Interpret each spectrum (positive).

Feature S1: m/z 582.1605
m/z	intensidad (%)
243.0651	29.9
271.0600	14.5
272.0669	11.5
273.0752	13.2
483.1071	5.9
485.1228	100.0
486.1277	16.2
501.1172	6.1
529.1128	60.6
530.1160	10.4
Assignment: Likely formula C29H24O12 ([M+NH4]+, ion C29H28NO12+). Confidence 0.98. RT = 307 s.
Fragment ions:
- 243.0651 C14H11O4+
- 271.0600 C15H11O5+
- 272.0669 C15H12O5+•
- 273.0752 C15H13O5+
- 483.1071 C28H19O8+ loss of CH9NO4
- 485.1228 C28H21O8+ loss of CH7NO4
- 501.1172 C28H21O9+ loss of CH7NO3
- 529.1128 C29H21O10+ loss of 2 H2O + NH3

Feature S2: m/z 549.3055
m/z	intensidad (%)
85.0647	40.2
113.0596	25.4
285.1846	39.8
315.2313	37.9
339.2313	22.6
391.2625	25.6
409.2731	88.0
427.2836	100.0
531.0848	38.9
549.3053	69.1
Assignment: Tentative composition C30H45O9+. Confidence 0.81. RT = 301 s.
Fragment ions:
- 85.0647 C5H9O+
- 113.0596 C6H9O2+
- 285.1846 C19H25O2+
- 315.2313 C21H31O2+
- 339.2313 C23H31O2+
- 391.2625 C27H35O2+ loss of C3H10O7
- 409.2731 C27H37O3+ loss of C3H8O6
- 427.2836 C27H39O4+ loss of C3H6O5
- 549.3053 C30H45O9+ precursor

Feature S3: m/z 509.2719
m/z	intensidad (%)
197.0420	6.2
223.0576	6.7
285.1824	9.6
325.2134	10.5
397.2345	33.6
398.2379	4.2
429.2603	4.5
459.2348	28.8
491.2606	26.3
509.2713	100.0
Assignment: Likely formula C25H42O9 ([M+Na]+, ion C25H42NaO9+). Confidence 0.99. RT = 315 s.
Fragment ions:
- 197.0420 C7H10NaO5+
- 223.0576 C9H12NaO5+
- 285.1824 C17H26NaO2+
- 325.2134 C20H30NaO2+ loss of C5H12O7
- 429.2603 C24H38NaO5+ loss of CH4O4
- 491.2606 C25H40NaO8+ loss of H2O
- 509.2713 C25H42NaO9+ precursor

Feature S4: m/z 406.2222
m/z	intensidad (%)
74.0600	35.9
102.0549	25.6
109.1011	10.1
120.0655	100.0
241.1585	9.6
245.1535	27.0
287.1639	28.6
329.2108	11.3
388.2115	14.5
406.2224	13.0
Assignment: Likely formula C22H31NO6 ([M+H]+, ion C22H32NO6+). Class: Carboxylic acids and derivatives. Confidence 0.78. RT = 310 s.
Fragment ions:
- 74.0600 C3H8NO+
- 102.0549 C4H8NO2+
- 109.1011 C8H13+
- 120.0655 C4H10NO3+
- 241.1585 C17H21O+ loss of C5H11NO5
- 245.1535 C16H21O2+ loss of C6H11NO4
- 287.1639 C18H23O3+ loss of C4H9NO3
- 329.2108 C21H29O3+ loss of CH3NO3
- 388.2115 C22H30NO5+ loss of H2O
- 406.2224 C22H32NO6+ precursor

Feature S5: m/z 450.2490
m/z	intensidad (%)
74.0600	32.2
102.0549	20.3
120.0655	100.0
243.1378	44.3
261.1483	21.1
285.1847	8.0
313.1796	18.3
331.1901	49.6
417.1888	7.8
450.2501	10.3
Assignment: Likely formula C24H35NO7 ([M+H]+, ion C24H36NO7+). Confidence 0.93. RT = 306 s.
Fragment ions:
- 74.0600 C3H8NO+
- 102.0549 C4H8NO2+
- 120.0655 C4H10NO3+
- 243.1378 C16H19O2+
- 261.1483 C16H21O3+ loss of C8H15NO4
- 285.1847 C19H25O2+ loss of C5H11NO5
- 313.1796 C20H25O3+ loss of C4H11NO4
- 331.1901 C20H27O4+ loss of C4H9NO3
- 450.2501 C24H36NO7+ precursor

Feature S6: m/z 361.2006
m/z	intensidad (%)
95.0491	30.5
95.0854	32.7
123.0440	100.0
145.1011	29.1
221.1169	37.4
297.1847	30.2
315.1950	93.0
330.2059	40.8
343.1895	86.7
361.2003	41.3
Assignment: Ion formula C21H29O5+; adduct and structure open. Confidence 1.00. RT = 314 s.
Fragment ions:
- 95.0491 C6H7O+
- 95.0854 C7H11+
- 123.0440 C7H7O2+
- 145.1011 C11H13+
- 221.1169 C13H17O3+ loss of C8H12O2
- 297.1847 C20H25O2+ loss of CH2O2 + H2O
- 315.1950 C20H27O3+ loss of CH2O2
- 343.1895 C21H27O4+ loss of H2O
- 361.2003 C21H29O5+ precursor

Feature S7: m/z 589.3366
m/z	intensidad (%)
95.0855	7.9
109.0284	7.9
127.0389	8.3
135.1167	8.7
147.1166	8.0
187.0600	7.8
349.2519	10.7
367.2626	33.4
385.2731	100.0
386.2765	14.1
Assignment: Ion formula C33H49O9+; adduct and structure open. Confidence 0.96. RT = 317 s.
Fragment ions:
- 95.0855 C7H11+
- 109.0284 C6H5O2+
- 127.0389 C6H7O3+
- 135.1167 C10H15+
- 147.1166 C11H15+
- 187.0600 C8H11O5+
- 349.2519 C25H33O+
- 367.2626 C25H35O2+
- 385.2731 C25H37O3+

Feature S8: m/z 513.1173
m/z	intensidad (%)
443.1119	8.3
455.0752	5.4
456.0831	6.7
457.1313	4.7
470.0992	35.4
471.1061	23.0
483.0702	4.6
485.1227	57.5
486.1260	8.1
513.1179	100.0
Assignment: Tentative composition C29H21O9+. Confidence 0.63. RT = 315 s.
Fragment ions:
- 443.1119 C26H19O7+ loss of C3H2O2
- 455.0752 C26H15O8+ loss of C3H6O
- 456.0831 C26H16O8+•
- 470.0992 C27H18O8+•
- 471.1061 C27H19O8+ loss of C2H2O
- 483.0702 C27H15O9+ loss of C2H6
- 485.1227 C28H21O8+ loss of CO
- 513.1179 C29H21O9+ precursor

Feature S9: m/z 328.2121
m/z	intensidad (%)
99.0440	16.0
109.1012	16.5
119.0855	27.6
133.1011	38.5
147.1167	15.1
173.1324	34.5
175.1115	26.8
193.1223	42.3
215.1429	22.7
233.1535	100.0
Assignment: Likely formula C17H26O5 ([M+NH4]+, ion C17H30NO5+). Confidence 0.97. RT = 308 s.
Fragment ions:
- 99.0440 C5H7O2+
- 109.1012 C8H13+
- 119.0855 C9H11+
- 133.1011 C10H13+ loss of C7H17NO5
- 147.1167 C11H15+ loss of C6H15NO5
- 173.1324 C13H17+ loss of C4H13NO5
- 175.1115 C12H15O+ loss of C5H15NO4
- 193.1223 C12H17O2+ loss of C5H13NO3
- 215.1429 C15H19O+ loss of C2H11NO4
- 233.1535 C15H21O2+ loss of C2H9NO3

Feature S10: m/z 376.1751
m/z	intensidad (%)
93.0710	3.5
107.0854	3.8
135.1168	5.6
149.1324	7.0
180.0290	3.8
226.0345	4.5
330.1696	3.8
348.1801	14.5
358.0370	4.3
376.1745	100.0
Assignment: Likely formula C20H25NO6 ([M+H]+, ion C20H26NO6+). Confidence 0.97. RT = 303 s.
Fragment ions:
- 107.0854 C8H11+
- 135.1168 C10H15+
- 149.1324 C11H17+
- 180.0290 C8H6NO4+ loss of C12H20O2
- 226.0345 C9H8NO6+ loss of C11H18
- 330.1696 C19H24NO4+ loss of CH2O2
- 348.1801 C19H26NO5+ loss of CO
- 376.1745 C20H26NO6+ precursor

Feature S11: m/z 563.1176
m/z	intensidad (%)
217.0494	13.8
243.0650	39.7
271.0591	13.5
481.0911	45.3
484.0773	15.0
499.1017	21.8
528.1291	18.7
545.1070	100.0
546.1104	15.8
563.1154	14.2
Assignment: Likely formula C29H22O12 ([M+H]+, ion C29H23O12+). Confidence 0.98. RT = 317 s.
Fragment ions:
- 217.0494 C12H9O4+
- 243.0650 C14H11O4+
- 271.0591 C15H11O5+
- 481.0911 C28H17O8+ loss of CH6O4
- 484.0773 C27H16O9+•
- 499.1017 C28H19O9+ loss of CH2O2 + H2O
- 545.1070 C29H21O11+ loss of H2O
- 563.1154 C29H23O12+ precursor

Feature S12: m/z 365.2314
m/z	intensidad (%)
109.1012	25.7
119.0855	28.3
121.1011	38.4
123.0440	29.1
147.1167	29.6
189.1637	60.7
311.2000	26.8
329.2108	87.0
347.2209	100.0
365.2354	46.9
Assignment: Ion formula C21H33O5+; adduct and structure open. Confidence 1.00. RT = 311 s.
Fragment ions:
- 109.1012 C8H13+
- 119.0855 C9H11+
- 121.1011 C9H13+
- 123.0440 C7H7O2+
- 147.1167 C11H15+
- 189.1637 C14H21+ loss of C7H12O5
- 311.2000 C21H27O2+ loss of 3 H2O
- 329.2108 C21H29O3+ loss of 2 H2O
- 347.2209 C21H31O4+ loss of H2O
- 365.2354 C21H33O5+ precursor

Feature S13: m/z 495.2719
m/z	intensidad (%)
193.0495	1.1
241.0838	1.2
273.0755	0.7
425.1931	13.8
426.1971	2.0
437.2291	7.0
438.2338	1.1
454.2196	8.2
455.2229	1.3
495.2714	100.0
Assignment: Likely formula C28H40O6 ([M+Na]+, ion C28H40NaO6+). Confidence 0.94. RT = 310 s.
Fragment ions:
- 193.0495 C10H9O4+
- 241.0838 C13H14NaO3+
- 273.0755 C15H13O5+
- 425.1931 C23H30NaO6+ loss of C5H10
- 437.2291 C25H34NaO5+ loss of C3H6O
- 495.2714 C28H40NaO6+ precursor

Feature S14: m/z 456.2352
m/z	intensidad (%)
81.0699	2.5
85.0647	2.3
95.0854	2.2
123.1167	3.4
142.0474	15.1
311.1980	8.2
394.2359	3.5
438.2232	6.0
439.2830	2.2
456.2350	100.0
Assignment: Likely formula C24H35NO6 ([M+Na]+, ion C24H35NNaO6+). Confidence 0.98. RT = 317 s.
Fragment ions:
- 81.0699 C6H9+
- 85.0647 C5H9O+
- 95.0854 C7H11+
- 123.1167 C9H15+
- 142.0474 C4H9NNaO3+
- 311.1980 C19H28NaO2+ loss of C5H7NO4
- 394.2359 C23H33NNaO3+ loss of CH2O3
- 456.2350 C24H35NNaO6+ precursor

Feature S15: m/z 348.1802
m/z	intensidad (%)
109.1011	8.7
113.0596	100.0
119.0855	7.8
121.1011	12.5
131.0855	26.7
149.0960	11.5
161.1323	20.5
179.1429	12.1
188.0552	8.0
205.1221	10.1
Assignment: Ion formula C19H26NO5+; adduct and structure open. Confidence 0.99. RT = 305 s.
Fragment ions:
- 109.1011 C8H13+
- 113.0596 C6H9O2+
- 119.0855 C9H11+
- 121.1011 C9H13+
- 131.0855 C10H11+
- 149.0960 C10H13O+ loss of C9H13NO4
- 161.1323 C12H17+ loss of C7H9NO5
- 179.1429 C12H19O+ loss of C7H7NO4
- 188.0552 C7H10NO5+ loss of C12H16
- 205.1221 C13H17O2+ loss of C6H9NO3

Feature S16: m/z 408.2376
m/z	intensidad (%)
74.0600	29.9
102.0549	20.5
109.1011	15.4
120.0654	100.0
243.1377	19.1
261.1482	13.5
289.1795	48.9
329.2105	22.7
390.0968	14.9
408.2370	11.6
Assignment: Likely formula C22H33NO6 ([M+H]+, ion C22H34NO6+). Confidence 0.92. RT = 306 s.
Fragment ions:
- 74.0600 C3H8NO+
- 102.0549 C4H8NO2+
- 109.1011 C8H13+
- 120.0654 C4H10NO3+
- 243.1377 C16H19O2+ loss of C6H15NO4
- 261.1482 C16H21O3+ loss of C6H13NO3
- 289.1795 C18H25O3+ loss of C4H9NO3
- 329.2105 C21H29O3+ loss of CH5NO3
- 408.2370 C22H34NO6+ precursor

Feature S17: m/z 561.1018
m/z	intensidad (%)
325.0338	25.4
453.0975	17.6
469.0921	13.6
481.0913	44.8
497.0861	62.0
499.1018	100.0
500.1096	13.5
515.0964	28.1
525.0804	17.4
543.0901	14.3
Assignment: Likely formula C29H20O12 ([M+H]+, ion C29H21O12+). Confidence 0.94. RT = 304 s.
Possible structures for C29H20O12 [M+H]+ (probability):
- Verrulactone E, COc1cc(O)c2c(c1)C1=CC(=O)C3(O)c4c(OC)cc(O)c5c(=O)oc6cc(O)c(O)c(c6c45)C3C1(C)OC2=O 0.08
- Alternarlactone B, COc1cc(O)c2c(c1)C1=CC(=O)C3(O)Oc4c(O)cc5oc(=O)c6c(O)cc(OC)cc6c5c4C3C1(C)OC2=O 0.03
- other 0.89
Fragment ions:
- 325.0338 C17H9O7+
- 453.0975 C27H17O7+ loss of C2H4O5
- 469.0921 C27H17O8+ loss of C2H4O4
- 481.0913 C28H17O8+ loss of CH4O4
- 497.0861 C28H17O9+ loss of CH2O2 + H2O
- 499.1018 C28H19O9+ loss of CH2O3
- 500.1096 C28H20O9+•
- 515.0964 C28H19O10+ loss of CH2O2
- 525.0804 C29H17O10+ loss of 2 H2O
- 543.0901 C29H19O11+ loss of H2O

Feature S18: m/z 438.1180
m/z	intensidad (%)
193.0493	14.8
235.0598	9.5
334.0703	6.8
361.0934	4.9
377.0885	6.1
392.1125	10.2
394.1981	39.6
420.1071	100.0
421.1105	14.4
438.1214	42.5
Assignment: Likely formula C23H19NO8 ([M+H]+, ion C23H20NO8+). Confidence 0.96. RT = 314 s.
Fragment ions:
- 193.0493 C10H9O4+
- 235.0598 C12H11O5+
- 334.0703 C19H12NO5+ loss of C4H8O3
- 392.1125 C22H18NO6+ loss of CH2O2
- 420.1071 C23H18NO7+ loss of H2O
- 438.1214 C23H20NO8+ precursor

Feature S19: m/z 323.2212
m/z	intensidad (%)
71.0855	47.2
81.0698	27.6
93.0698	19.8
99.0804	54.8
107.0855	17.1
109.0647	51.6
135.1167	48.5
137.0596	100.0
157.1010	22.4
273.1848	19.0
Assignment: Ion formula C19H31O4+; adduct and structure open. Confidence 0.99. RT = 310 s.
Fragment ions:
- 71.0855 C5H11+
- 81.0698 C6H9+
- 93.0698 C7H9+
- 99.0804 C6H11O+
- 107.0855 C8H11+
- 109.0647 C7H9O+
- 135.1167 C10H15+ loss of C9H16O4
- 137.0596 C8H9O2+ loss of C11H22O2
- 157.1010 C12H13+ loss of C7H18O4
- 273.1848 C18H25O2+ loss of CH6O2

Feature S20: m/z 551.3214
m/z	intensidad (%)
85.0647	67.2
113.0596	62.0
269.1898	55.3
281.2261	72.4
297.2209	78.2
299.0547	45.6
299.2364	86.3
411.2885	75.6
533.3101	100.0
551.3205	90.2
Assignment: Ion formula C30H47O9+; adduct and structure open. Confidence 0.93. RT = 300 s.
Fragment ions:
- 85.0647 C5H9O+
- 113.0596 C6H9O2+
- 269.1898 C19H25O+
- 281.2261 C21H29+
- 297.2209 C21H29O+
- 299.0547 C16H11O6+
- 299.2364 C21H31O+
- 411.2885 C27H39O3+ loss of C3H8O6
- 533.3101 C30H45O8+ loss of H2O
- 551.3205 C30H47O9+ precursor

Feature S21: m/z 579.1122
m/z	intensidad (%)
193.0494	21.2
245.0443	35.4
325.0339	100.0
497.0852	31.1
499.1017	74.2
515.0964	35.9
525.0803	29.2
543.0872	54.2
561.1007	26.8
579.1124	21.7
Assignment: Likely formula C29H22O13 ([M+H]+, ion C29H23O13+). Confidence 0.99. RT = 299 s.
Fragment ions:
- 193.0494 C10H9O4+
- 245.0443 C13H9O5+
- 325.0339 C17H9O7+
- 497.0852 C28H17O9+ loss of CH6O4
- 499.1017 C28H19O9+ loss of CH4O4
- 515.0964 C28H19O10+ loss of CH2O2 + H2O
- 525.0803 C29H17O10+ loss of 3 H2O
- 561.1007 C29H21O12+ loss of H2O
- 579.1124 C29H23O13+ precursor

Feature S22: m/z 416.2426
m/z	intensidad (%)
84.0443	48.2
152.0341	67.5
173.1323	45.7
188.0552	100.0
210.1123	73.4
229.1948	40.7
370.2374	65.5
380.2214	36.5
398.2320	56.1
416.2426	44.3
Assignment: Likely formula C24H33NO5 ([M+H]+, ion C24H34NO5+). Confidence 0.99. RT = 306 s.
Fragment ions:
- 84.0443 C4H6NO+
- 152.0341 C7H6NO3+
- 173.1323 C13H17+
- 188.0552 C7H10NO5+
- 210.1123 C11H16NO3+
- 229.1948 C17H25+ loss of C7H9NO5
- 370.2374 C23H32NO3+ loss of CH2O2
- 380.2214 C24H30NO3+ loss of 2 H2O
- 398.2320 C24H32NO4+ loss of H2O
- 416.2426 C24H34NO5+ precursor

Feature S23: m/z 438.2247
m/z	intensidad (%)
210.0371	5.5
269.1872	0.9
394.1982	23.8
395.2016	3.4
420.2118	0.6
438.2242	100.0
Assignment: Likely formula C24H33NO5 ([M+Na]+, ion C24H33NNaO5+). Confidence 0.96. RT = 301 s.
Fragment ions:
- 210.0371 C7H9NNaO5+
- 394.1982 C22H29NNaO4+ loss of C2H4O
- 438.2242 C24H33NNaO5+ precursor

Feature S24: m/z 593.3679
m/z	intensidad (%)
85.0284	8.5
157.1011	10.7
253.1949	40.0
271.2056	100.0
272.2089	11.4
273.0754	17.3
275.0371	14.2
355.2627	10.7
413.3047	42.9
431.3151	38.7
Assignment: Likely formula C33H52O9 ([M+H]+, ion C33H53O9+). Class: Steroids and steroid derivatives. Confidence 0.95. RT = 312 s.
Fragment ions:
- 85.0284 C4H5O2+
- 157.1011 C12H13+
- 253.1949 C19H25+
- 271.2056 C19H27O+
- 273.0754 C15H13O5+
- 355.2627 C24H35O2+
- 413.3047 C27H41O3+ loss of C6H12O6
- 431.3151 C27H43O4+ loss of C6H10O5

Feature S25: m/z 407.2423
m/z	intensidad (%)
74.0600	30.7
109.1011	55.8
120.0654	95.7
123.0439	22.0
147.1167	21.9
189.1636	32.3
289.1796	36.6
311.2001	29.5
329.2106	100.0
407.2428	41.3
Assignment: Likely formula C23H34O6 ([M+H]+, ion C23H35O6+). Confidence 0.97. RT = 307 s.
Fragment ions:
- 109.1011 C8H13+
- 123.0439 C7H7O2+
- 147.1167 C11H15+
- 189.1636 C14H21+
- 289.1796 C18H25O3+ loss of C5H10O3
- 311.2001 C21H27O2+ loss of C2H8O4
- 329.2106 C21H29O3+ loss of C2H6O3
- 407.2428 C23H35O6+ precursor

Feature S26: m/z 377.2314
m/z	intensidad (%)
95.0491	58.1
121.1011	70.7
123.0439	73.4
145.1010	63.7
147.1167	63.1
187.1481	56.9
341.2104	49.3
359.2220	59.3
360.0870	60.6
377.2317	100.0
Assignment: Ion formula C22H33O5+; adduct and structure open. Class: Prenol lipids. Confidence 1.00. RT = 311 s.
Fragment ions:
- 95.0491 C6H7O+
- 121.1011 C9H13+
- 123.0439 C7H7O2+
- 145.1010 C11H13+
- 147.1167 C11H15+
- 187.1481 C14H19+ loss of C8H14O5
- 341.2104 C22H29O3+ loss of 2 H2O
- 359.2220 C22H31O4+ loss of H2O
- 377.2317 C22H33O5+ precursor

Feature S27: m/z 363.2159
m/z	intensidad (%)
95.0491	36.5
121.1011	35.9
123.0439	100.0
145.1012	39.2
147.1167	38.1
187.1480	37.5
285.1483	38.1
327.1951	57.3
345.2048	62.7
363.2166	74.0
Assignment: Ion formula C21H31O5+; adduct and structure open. Confidence 1.00. RT = 298 s.
Fragment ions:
- 95.0491 C6H7O+
- 121.1011 C9H13+
- 123.0439 C7H7O2+
- 145.1012 C11H13+
- 147.1167 C11H15+
- 187.1480 C14H19+ loss of C7H12O5
- 285.1483 C18H21O3+ loss of C3H10O2
- 327.1951 C21H27O3+ loss of 2 H2O
- 345.2048 C21H29O4+ loss of H2O
- 363.2166 C21H31O5+ precursor

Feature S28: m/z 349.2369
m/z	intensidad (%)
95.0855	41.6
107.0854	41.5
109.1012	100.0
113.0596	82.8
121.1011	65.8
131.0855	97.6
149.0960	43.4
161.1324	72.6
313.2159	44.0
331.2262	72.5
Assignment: Likely formula C21H32O4 ([M+H]+, ion C21H33O4+). Class: Prenol lipids. Confidence 0.79. RT = 308 s.
Fragment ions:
- 95.0855 C7H11+
- 107.0854 C8H11+
- 109.1012 C8H13+
- 113.0596 C6H9O2+
- 121.1011 C9H13+
- 131.0855 C10H11+
- 149.0960 C10H13O+
- 161.1324 C12H17+ loss of C9H16O4
- 313.2159 C21H29O2+ loss of 2 H2O
- 331.2262 C21H31O3+ loss of H2O

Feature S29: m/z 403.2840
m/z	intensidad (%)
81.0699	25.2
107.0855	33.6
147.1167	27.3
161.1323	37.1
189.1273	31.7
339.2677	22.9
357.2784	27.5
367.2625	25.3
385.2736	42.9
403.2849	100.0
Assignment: Ion formula C25H39O4+; adduct and structure open. Confidence 1.00. RT = 312 s.
Fragment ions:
- 81.0699 C6H9+
- 107.0855 C8H11+
- 147.1167 C11H15+
- 161.1323 C12H17+
- 189.1273 C13H17O+
- 339.2677 C24H35O+ loss of CH2O2 + H2O
- 357.2784 C24H37O2+ loss of CH2O2
- 367.2625 C25H35O2+ loss of 2 H2O
- 385.2736 C25H37O3+ loss of H2O
- 403.2849 C25H39O4+ precursor

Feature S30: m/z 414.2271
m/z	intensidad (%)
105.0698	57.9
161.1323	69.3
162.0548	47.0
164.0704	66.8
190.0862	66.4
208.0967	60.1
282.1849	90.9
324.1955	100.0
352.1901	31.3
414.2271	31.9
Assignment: Ion formula C24H32NO5+; adduct and structure open. Confidence 0.99. RT = 312 s.
Fragment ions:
- 105.0698 C8H9+
- 161.1323 C12H17+
- 162.0548 C9H8NO2+
- 164.0704 C9H10NO2+
- 190.0862 C11H12NO2+
- 208.0967 C11H14NO3+
- 282.1849 C19H24NO+ loss of C5H8O4
- 324.1955 C21H26NO2+ loss of C3H6O3
- 352.1901 C22H26NO3+ loss of C2H6O2
- 414.2271 C24H32NO5+ precursor

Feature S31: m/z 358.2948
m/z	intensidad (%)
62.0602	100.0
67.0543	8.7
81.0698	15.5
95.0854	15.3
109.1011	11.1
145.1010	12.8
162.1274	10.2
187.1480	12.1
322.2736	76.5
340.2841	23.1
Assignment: Ion formula C20H40NO4+; adduct and structure open. Confidence 0.99. RT = 303 s.
Fragment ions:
- 62.0602 C2H8NO+
- 67.0543 C5H7+
- 81.0698 C6H9+
- 95.0854 C7H11+
- 109.1011 C8H13+
- 145.1010 C11H13+
- 162.1274 C11H16N+ loss of C9H24O4
- 187.1480 C14H19+ loss of C6H21NO4
- 322.2736 C20H36NO2+ loss of 2 H2O
- 340.2841 C20H38NO3+ loss of H2O

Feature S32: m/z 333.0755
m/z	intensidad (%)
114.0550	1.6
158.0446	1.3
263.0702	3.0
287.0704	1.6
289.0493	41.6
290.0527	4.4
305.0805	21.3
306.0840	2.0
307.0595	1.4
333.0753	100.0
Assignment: Ion formula C20H13O5+; adduct and structure open. Confidence 0.98. RT = 312 s.
Possible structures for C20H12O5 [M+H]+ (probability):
- 1,4,9-trihydroxy-1,2-dihydroperylene-3,10-dione, O=c1ccc2c3c(c4ccc(O)c5c(=O)ccc2c45)C(O)CC(O)=c13 0.16
- other 0.84
Fragment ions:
- 263.0702 C17H11O3+ loss of C3H2O2
- 305.0805 C19H13O4+ loss of CO
- 333.0753 C20H13O5+ precursor

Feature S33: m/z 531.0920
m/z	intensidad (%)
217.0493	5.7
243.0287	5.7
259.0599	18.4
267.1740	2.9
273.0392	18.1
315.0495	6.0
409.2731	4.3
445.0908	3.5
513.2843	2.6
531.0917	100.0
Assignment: Likely formula C28H18O11 ([M+H]+, ion C28H19O11+). Confidence 0.93. RT = 305 s.
Possible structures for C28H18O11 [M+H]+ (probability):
- dialtenuisol, COc1cc(O)c2c(=O)oc3c(-c4c(O)cc5c(c4O)c(=O)oc4cc(O)cc(C)c45)c(O)c(O)cc3c2c1 0.22
- Ustilaginoidin B, Cc1cc(=O)c2c(O)c3c(O)cc(O)c(-c4c(O)cc(O)c5c(O)c6c(=O)cc(CO)oc6cc45)c3cc2o1 0.06
- other 0.72
Fragment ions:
- 217.0493 C12H9O4+
- 243.0287 C13H7O5+
- 259.0599 C14H11O5+
- 273.0392 C14H9O6+
- 315.0495 C16H11O7+
- 445.0908 C25H17O8+ loss of C3H2O3
- 531.0917 C28H19O11+ precursor

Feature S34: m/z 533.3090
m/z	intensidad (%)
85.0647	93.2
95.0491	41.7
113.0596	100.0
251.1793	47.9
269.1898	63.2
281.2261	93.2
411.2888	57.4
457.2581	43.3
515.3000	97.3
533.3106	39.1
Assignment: Likely formula C30H44O8 ([M+H]+, ion C30H45O8+). Confidence 0.94. RT = 314 s.
Fragment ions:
- 85.0647 C5H9O+
- 95.0491 C6H7O+
- 113.0596 C6H9O2+
- 251.1793 C19H23+
- 269.1898 C19H25O+
- 281.2261 C21H29+
- 411.2888 C27H39O3+ loss of C3H6O5
- 457.2581 C27H37O6+ loss of C3H8O2
- 515.3000 C30H43O7+ loss of H2O
- 533.3106 C30H45O8+ precursor

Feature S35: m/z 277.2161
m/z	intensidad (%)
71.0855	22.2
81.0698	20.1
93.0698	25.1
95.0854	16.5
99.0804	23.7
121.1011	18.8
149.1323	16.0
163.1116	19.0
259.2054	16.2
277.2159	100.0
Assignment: Ion formula C18H29O2+; adduct and structure open. Confidence 1.00. RT = 311 s.
Fragment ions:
- 71.0855 C5H11+
- 81.0698 C6H9+ loss of C12H20O2
- 93.0698 C7H9+ loss of C11H20O2
- 95.0854 C7H11+ loss of C11H18O2
- 99.0804 C6H11O+ loss of C12H18O
- 121.1011 C9H13+ loss of C9H16O2
- 149.1323 C11H17+ loss of C7H12O2
- 163.1116 C11H15O+ loss of C7H14O
- 259.2054 C18H27O+ loss of H2O
- 277.2159 C18H29O2+ precursor

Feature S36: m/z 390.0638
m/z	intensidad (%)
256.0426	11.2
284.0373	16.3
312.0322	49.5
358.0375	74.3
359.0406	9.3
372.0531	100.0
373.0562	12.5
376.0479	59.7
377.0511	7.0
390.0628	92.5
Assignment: Likely formula C18H15NO7S ([M+H]+, ion C18H16NO7S+). Confidence 0.81. RT = 303 s.
Fragment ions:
- 256.0426 C14H10NO2S+ loss of C4H6O5
- 284.0373 C15H10NO3S+ loss of C3H6O4
- 312.0322 C16H10NO4S+ loss of C2H6O3
- 358.0375 C17H12NO6S+ loss of CH4O
- 372.0531 C18H14NO6S+ loss of H2O
- 376.0479 C17H14NO7S+ loss of CH2
- 390.0628 C18H16NO7S+ precursor

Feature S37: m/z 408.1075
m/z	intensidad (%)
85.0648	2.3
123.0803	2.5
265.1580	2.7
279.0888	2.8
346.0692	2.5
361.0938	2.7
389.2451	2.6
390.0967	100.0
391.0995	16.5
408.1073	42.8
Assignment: Likely formula C22H17NO7 ([M+H]+, ion C22H18NO7+). Confidence 0.76. RT = 302 s.
Fragment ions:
- 390.0967 C22H16NO6+ loss of H2O
- 408.1073 C22H18NO7+ precursor

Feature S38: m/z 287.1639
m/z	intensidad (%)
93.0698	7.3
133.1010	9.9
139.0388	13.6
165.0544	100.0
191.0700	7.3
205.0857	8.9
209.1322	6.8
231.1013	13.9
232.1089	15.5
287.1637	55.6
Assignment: Ion formula C18H23O3+; adduct and structure open. Confidence 0.99. RT = 317 s.
Fragment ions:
- 93.0698 C7H9+ loss of C11H14O3
- 133.1010 C10H13+ loss of C8H10O3
- 139.0388 C7H7O3+ loss of C11H16
- 165.0544 C9H9O3+ loss of C9H14
- 191.0700 C11H11O3+ loss of C7H12
- 205.0857 C12H13O3+ loss of C6H10
- 209.1322 C16H17+ loss of C2H6O3
- 231.1013 C14H15O3+ loss of C4H8
- 232.1089 C14H16O3+•
- 287.1637 C18H23O3+ precursor

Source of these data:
Source: Alternaria
MS platform: Q Exactive
Preparation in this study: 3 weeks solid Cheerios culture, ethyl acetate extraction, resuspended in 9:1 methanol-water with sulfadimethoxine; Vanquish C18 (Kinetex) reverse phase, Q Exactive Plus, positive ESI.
Extract: ethyl acetate
Material: fungal culture extract
Time: 3 weeks
Method: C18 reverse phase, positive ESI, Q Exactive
Title: Chemical and Genetic Fungal Diversity
